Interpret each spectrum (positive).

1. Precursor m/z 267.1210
71.0492 (186, C4H7O+), 72.0532 (35), 77.0389 (22), 83.0492 (243, C5H7O+), 93.0696 (21), 107.0492 (999, C7H7O+), 108.0521 (88), 121.0642 (53, C8H9O+), 150.1352 (23), 159.0805 (23), 267.1215 (47, precursor)
Annotation: Ion formula C14H19O5+; adduct and structure open. (p = 0.99). Eluted at 17.8 min.

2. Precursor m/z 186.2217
69.0688 (16), 71.0485 (31), 72.0800 (54, C4H10N+), 74.0968 (347, C4H12N+), 81.0688 (19), 86.0940 (36), 96.9602 (19), 100.9536 (31), 128.1436 (56, C8H18N+ loss of C4H10), 130.1589 (767, C8H20N+ loss of C4H8), 131.1613 (52), 186.2214 (999, precursor)
Annotation: Ion formula C12H28N+; adduct and structure open. Likely class: Organonitrogen compounds. (p = 0.99). Eluted at 12.5 min.

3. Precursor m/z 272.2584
69.0706 (43, C5H9+), 71.0854 (211, C5H11+), 85.1006 (61, C6H13+), 92.0703 (19), 102.0557 (59, C4H8NO2+), 104.0705 (737, C4H10NO2+), 104.1127 (26), 105.0710 (49), 272.2582 (999, precursor)
Annotation: Ion formula C16H34NO2+; adduct and structure open. (p = 1.00). Eluted at 17.7 min.
Candidates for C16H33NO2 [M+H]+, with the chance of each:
  2-(Dodecyldimethylammonio)acetate, CCCCCCCCCCCC[N+](C)(C)CC(=O)[O-] (0.30)
  not listed (0.70)

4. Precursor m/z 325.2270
69.0699 (32), 80.0208 (21), 84.0808 (338, C5H10N+), 86.0614 (24), 86.0964 (999, C5H12N+), 87.1005 (71), 91.0540 (832, C7H7+ benzyl/tropylium), 92.0566 (79), 109.1012 (41), 125.0245 (65), 125.0544 (40), 150.0640 (24), 175.0325 (50), 181.0796 (52), 193.0824 (48), 233.1646 (381, C14H21N2O+ loss of C7H8), 234.1704 (48), 239.8744 (23), 294.1361 (41), 325.2228 (55)
Annotation: [M]+, C21H29N2O, CC[N+](CC)(CC(=O)Nc1c(C)cccc1C)Cc1ccccc1, Denatonium [level 2]. Class: Carboxylic acids and derivatives. Eluted at 13.6 min.

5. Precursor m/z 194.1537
61.9263 (10), 67.0526 (53), 70.0651 (17, C4H8N+), 73.9907 (18), 77.0382 (13, C6H5+), 79.0532 (10, C6H7+), 81.0694 (13, C6H9+), 84.0800 (25, C5H10N+), 86.0592 (15, C4H8NO+), 91.0523 (18), 93.0702 (41, C7H9+), 95.0860 (30, C7H11+ loss of C5H9NO), 97.0631 (23), 97.0986 (13), 98.0599 (116, C5H8NO+ loss of C7H12), 99.0603 (7), 108.0893 (8), 117.0687 (19), 119.9419 (62), 121.1032 (13), 126.0898 (9), 131.0854 (16, C10H11+ loss of C2H9NO), 132.0085 (14), 132.9965 (36), 133.1001 (55, C10H13+ loss of C2H7NO), 134.0958 (10, C9H12N+ loss of C3H8O), 135.1163 (31, C10H15+ loss of C2H5NO), 136.1195 (12), 137.0937 (8), 149.1329 (24, C11H17+ loss of CH3NO), 159.1157 (82), 161.1311 (19), 177.1296 (7), 179.9534 (10), 192.1338 (7), 194.1543 (999, precursor)
Annotation: Ion formula C12H20NO+; adduct and structure open. (p = 0.98). Eluted at 15.9 min.

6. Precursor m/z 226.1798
67.0546 (222, C5H7+), 69.0687 (351), 70.0654 (140, C4H8N+), 71.0846 (188, C5H11+), 72.0795 (75), 79.0514 (83), 81.0703 (340, C6H9+), 83.0855 (999, C6H11+), 84.0814 (367, C5H10N+), 86.0599 (179, C4H8NO+), 90.9768 (374), 93.0698 (61, C7H9+), 95.0846 (700, C7H11+), 95.1243 (31), 96.0894 (139), 97.0639 (216, C6H9O+), 97.1002 (286, C7H13+), 98.0677 (69), 100.0765 (202, C5H10NO+), 100.1105 (195), 107.0834 (150), 109.0617 (182), 110.0943 (131), 121.1021 (54, C9H13+), 123.1155 (73), 134.1050 (138), 135.1164 (150, C10H15+ loss of C3H9NO2), 140.0171 (119), 152.1391 (107), 157.1744 (96), 163.1479 (167, C12H19+ loss of CH5NO2), 180.1732 (455), 181.1781 (68)
Annotation: Ion formula C13H24NO2+; adduct and structure open. (p = 0.98). Eluted at 15.8 min.

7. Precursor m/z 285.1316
71.0498 (327, C4H7O+), 77.0367 (27), 83.0493 (169, C5H7O+), 101.0588 (75, C5H9O2+), 107.0490 (999, C7H7O+), 107.0922 (25), 108.0512 (29), 119.0701 (29), 121.0632 (35), 161.0790 (29), 267.1220 (57, C14H19O5+ loss of H2O)
Annotation: Likely formula C14H20O6 ([M+H]+, ion C14H21O6+). Likely class: Fatty Acyls. (p = 0.97). Eluted at 17.7 min.
Candidates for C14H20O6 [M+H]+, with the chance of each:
  O=C(CCc1ccc(O)cc1)OCC(CO)(CO)CO (in silico) (0.18)
  not listed (0.82)

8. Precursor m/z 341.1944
71.0497 (208, C4H7O+), 71.0855 (67, C5H11+), 80.0496 (23), 80.9477 (42), 83.0491 (222, C5H7O+), 85.1027 (47), 89.0604 (65, C4H9O2+), 90.9761 (38), 101.0597 (339, C5H9O2+), 102.0623 (50), 107.0491 (999, C7H7O+), 107.1202 (27), 109.1002 (41, C8H13+), 119.0714 (77), 137.0803 (55, C5H13O4+), 145.1217 (30), 149.0593 (595, C9H9O2+), 150.0628 (147), 151.0612 (37), 159.0802 (52, C11H11O+), 162.0864 (21), 163.1107 (511, C11H15O+), 164.1159 (80), 164.1439 (22), 183.1760 (29), 240.2316 (669), 241.2361 (55), 254.1453 (26), 267.1221 (409, C14H19O5+ loss of C4H10O), 268.1284 (101), 323.1866 (155, C18H27O5+ loss of H2O)
Annotation: Likely formula C18H28O6 ([M+H]+, ion C18H29O6+). Likely class: Benzene and substituted derivatives. (p = 0.94). Eluted at 17.8 min.
Candidates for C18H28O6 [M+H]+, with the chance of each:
  CC(C)(C)c1cc(CCC(=O)OCC(CO)(CO)CO)ccc1O (in silico) (0.21)
  not listed (0.79)

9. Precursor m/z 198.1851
67.0541 (40, C5H7+), 69.0700 (165, C5H9+), 70.0733 (10), 71.0856 (59, C5H11+), 72.0444 (22, C3H6NO+), 72.0836 (14), 79.0542 (29, C6H7+), 81.0699 (47, C6H9+), 82.0654 (16, C5H8N+), 83.0494 (10, C5H7O+), 83.0856 (139, C6H11+), 84.0881 (18), 85.0649 (9, C5H9O+), 86.0596 (44, C4H8NO+), 86.0983 (10), 93.0699 (31, C7H9+), 95.0856 (33, C7H11+), 96.0832 (12), 97.0652 (32, C6H9O+), 97.1011 (70, C7H13+), 98.1011 (8), 100.0756 (34, C5H10NO+ loss of C7H14), 100.1102 (8), 107.0861 (10, C8H11+ loss of C4H13NO), 109.0998 (9), 110.0981 (15), 111.0801 (19, C7H11O+ loss of C5H13N), 111.0972 (7), 114.0913 (17, C6H12NO+ loss of C6H12), 114.1269 (7, C7H16N+ loss of C5H8O), 121.1012 (17, C9H13+ loss of C3H11NO), 125.0954 (9, C8H13O+ loss of C4H11N), 128.1434 (7, C8H18N+ loss of C4H6O), 139.1123 (9, C9H15O+ loss of C3H9N), 156.1749 (6), 198.1854 (999, precursor)
Annotation: Likely formula C12H23NO ([M+H]+, ion C12H24NO+). (p = 1.00). Eluted at 16.3 min.
Candidates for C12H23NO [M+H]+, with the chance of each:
  Azacyclotridecan-2-one, O=C1CCCCCCCCCCCN1 (0.30)
  4-nonylazetidin-2-one, CCCCCCCCCC1CC(=O)N1 (0.05)
  N-Octyl-2-pyrrolidone, CCCCCCCCN1CCCC1=O (0.04)
  not listed (0.61)

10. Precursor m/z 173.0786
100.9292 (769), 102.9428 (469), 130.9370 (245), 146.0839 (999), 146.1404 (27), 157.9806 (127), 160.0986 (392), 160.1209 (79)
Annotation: Unassigned. Eluted at 17.7 min.

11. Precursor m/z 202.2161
81.0690 (62, C6H9+), 85.0642 (26), 86.0958 (87, C5H12N+), 91.0532 (57), 100.1119 (382, C6H14N+), 101.1132 (28), 102.0911 (95, C5H12NO+), 119.0849 (38), 123.1170 (28), 126.0553 (20), 128.1423 (26), 142.1584 (999, C9H20N+ loss of C3H8O), 143.1624 (101), 202.2139 (32)
Annotation: Likely formula C12H27NO ([M+H]+, ion C12H28NO+). Likely class: Organonitrogen compounds. (p = 0.94). Eluted at 12.8 min.
Candidates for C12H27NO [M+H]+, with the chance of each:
  4-(dibutylamino)butan-2-ol, CCCCN(CCCC)CCC(C)O (in silico) (0.11)
  not listed (0.89)

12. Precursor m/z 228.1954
60.0798 (132, C3H10N+), 67.0543 (118, C5H7+), 69.0658 (58), 71.0854 (67, C5H11+), 79.0555 (168), 83.0856 (550, C6H11+), 84.0838 (32), 92.9653 (30), 95.0856 (999, C7H11+), 97.1014 (216, C7H13+), 99.0806 (50, C6H11O+), 108.0463 (79), 109.1003 (387, C8H13+), 110.1037 (157), 131.0803 (22), 138.0537 (61), 164.9295 (81), 171.0124 (128), 175.1484 (26), 186.0908 (145), 186.1866 (39), 201.0393 (56)
Annotation: Ion formula C13H26NO2+; adduct and structure open. (p = 1.00). Eluted at 16.1 min.

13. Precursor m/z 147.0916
66.0332 (200, C4H4N+ loss of C5H7N), 68.0747 (50), 69.9491 (387), 77.0391 (480, C6H5+ loss of C3H6N2), 78.0337 (797, C5H4N+ loss of C4H7N), 79.0538 (999, C6H7+ loss of C3H4N2), 79.0933 (27), 84.9579 (376), 102.9522 (109), 106.0039 (471), 106.0488 (23), 131.0604 (276, C8H7N2+ loss of CH4), 131.0972 (22), 134.8364 (114), 147.0922 (858, precursor)
Annotation: Likely formula C9H10N2 ([M+H]+, ion C9H11N2+). (p = 0.93). Eluted at 13.9 min.
Candidates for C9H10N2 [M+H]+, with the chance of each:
  Dimethylbenzimidazole, Cc1cc2nc[nH]c2cc1C (0.24)
  Cc1ccc2c(n1)NCC=C2 (in silico) (0.10)
  3,4-Dimethylpyrrolo[1,2-a]pyrazine, Cc1ncc2cccn2c1C (0.06)
  not listed (0.60)

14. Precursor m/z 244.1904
67.0541 (809, C5H7+), 69.0337 (127, C4H5O+), 69.0704 (508, C5H9+), 71.0848 (150, C5H11+), 73.0653 (134, C4H9O+), 74.0241 (130, C2H4NO2+), 81.0701 (783, C6H9+), 83.0849 (999, C6H11+), 91.0550 (152, C7H7+), 93.0700 (322, C7H9+), 95.0856 (199, C7H11+), 97.0655 (125, C6H9O+), 97.1008 (349, C7H13+), 99.0808 (270, C6H11O+), 100.0750 (211, C5H10NO+), 107.0861 (441, C8H11+), 110.0953 (138), 121.1028 (104), 123.1145 (118), 124.1101 (291), 129.1090 (128), 132.0847 (106), 137.1306 (104), 138.1265 (150), 139.1120 (101, C9H15O+), 145.0997 (122), 147.1138 (120), 163.1463 (346), 180.1747 (677, C12H22N+ loss of CH2O2 + H2O), 181.1568 (260), 181.1748 (209), 182.1806 (98), 198.1862 (147, C12H24NO+ loss of CH2O2), 208.1680 (234), 209.1731 (98), 226.1797 (117, C13H24NO2+ loss of H2O)
Annotation: Likely formula C13H25NO3 ([M+H]+, ion C13H26NO3+). Likely class: Fatty Acyls. (p = 0.94). Eluted at 15.7 min.
Candidates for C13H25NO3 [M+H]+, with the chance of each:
  13-amino-13-oxotridecanoic acid, NC(=O)CCCCCCCCCCCC(=O)O (in silico) (0.17)
  not listed (0.83)

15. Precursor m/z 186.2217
69.0684 (265), 86.0949 (74), 96.9602 (303), 99.0440 (54), 101.9606 (173), 103.9623 (161), 107.9247 (97), 110.9734 (90), 129.8606 (53), 130.1598 (986, C8H20N+ loss of C4H8), 166.9526 (73), 186.2215 (999, precursor)
Annotation: Ion formula C12H28N+; adduct and structure open. (p = 0.99). Eluted at 14.5 min.

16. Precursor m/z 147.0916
77.0393 (885, C6H5+ loss of C3H6N2), 77.0775 (43), 79.0539 (518, C6H7+ loss of C3H4N2), 79.1004 (36), 80.9939 (504), 81.0431 (19), 81.0700 (344, C6H9+ loss of C3H2N2), 92.0353 (234), 98.0524 (37), 105.9545 (447), 106.0038 (41), 106.0664 (52), 106.9548 (134), 131.0603 (270, C8H7N2+ loss of CH4), 131.0811 (61), 147.0903 (999, precursor)
Annotation: Likely formula C9H10N2 ([M+H]+, ion C9H11N2+). (p = 0.96). Eluted at 12.9 min.
Candidates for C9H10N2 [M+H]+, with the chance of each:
  Dimethylbenzimidazole, Cc1cc2nc[nH]c2cc1C (0.43)
  2-[1-(cyanomethyl)cyclopent-3-en-1-yl]acetonitrile, N#CCC1(CC#N)CC=CC1 (0.03)
  Cc1ccc2c(n1)NCC=C2 (in silico) (0.03)
  not listed (0.51)

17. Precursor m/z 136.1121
76.9967 (103), 96.0793 (211), 108.0734 (470), 108.1213 (21), 116.0062 (58), 119.0848 (327, C9H11+ loss of NH3), 120.0800 (787, C8H10N+ loss of CH4), 120.1366 (19), 121.0880 (169, C8H11N+•), 122.0833 (238), 136.1114 (999, precursor)
Annotation: Ion formula C9H14N+; adduct and structure open. (p = 0.99). Eluted at 16.6 min.

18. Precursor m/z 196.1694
67.0540 (121, C5H7+), 69.0699 (139, C5H9+), 70.0651 (38, C4H8N+), 71.0855 (30, C5H11+), 72.0831 (20), 79.0543 (41, C6H7+), 81.0696 (168, C6H9+), 82.0730 (24), 83.0852 (79, C6H11+), 84.0444 (123, C4H6NO+), 84.0815 (55, C5H10N+), 86.0594 (13, C4H8NO+), 93.0702 (36, C7H9+), 95.0861 (181, C7H11+), 96.0848 (16), 97.0639 (26, C6H9O+ loss of C6H13N), 97.1020 (12, C7H13+ loss of C5H9NO), 98.0590 (13, C5H8NO+ loss of C7H14), 98.1045 (13), 99.0808 (11, C6H11O+ loss of C6H11N), 100.0781 (12), 105.0689 (14, C8H9+ loss of C4H13NO), 107.0854 (28, C8H11+ loss of C4H11NO), 109.1009 (19, C8H13+ loss of C4H9NO), 112.0758 (10, C6H10NO+ loss of C6H12), 112.1105 (18), 114.0910 (13, C6H12NO+ loss of C6H10), 119.0861 (16, C9H11+ loss of C3H11NO), 121.1009 (27, C9H13+ loss of C3H9NO), 122.1003 (11), 126.0916 (15, C7H12NO+ loss of C5H10), 133.1010 (11, C10H13+ loss of C2H9NO), 149.1327 (24, C11H17+ loss of CH5NO), 161.1318 (17, C12H17+ loss of H2O + NH3), 178.1577 (15), 196.1696 (999, precursor)
Annotation: Ion formula C12H22NO+; adduct and structure open. (p = 0.99). Eluted at 16.6 min.

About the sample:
Organism or sample type: Homo sapiens
Acquired on: 6540 Q-TOF LC/MS
Sample: material: MAIT cells (CD161+ TCR Va7.2+), intracellular extract; treatment: IL-12/IL-18 plus anti-CD3/CD28; time: 16 h
Study: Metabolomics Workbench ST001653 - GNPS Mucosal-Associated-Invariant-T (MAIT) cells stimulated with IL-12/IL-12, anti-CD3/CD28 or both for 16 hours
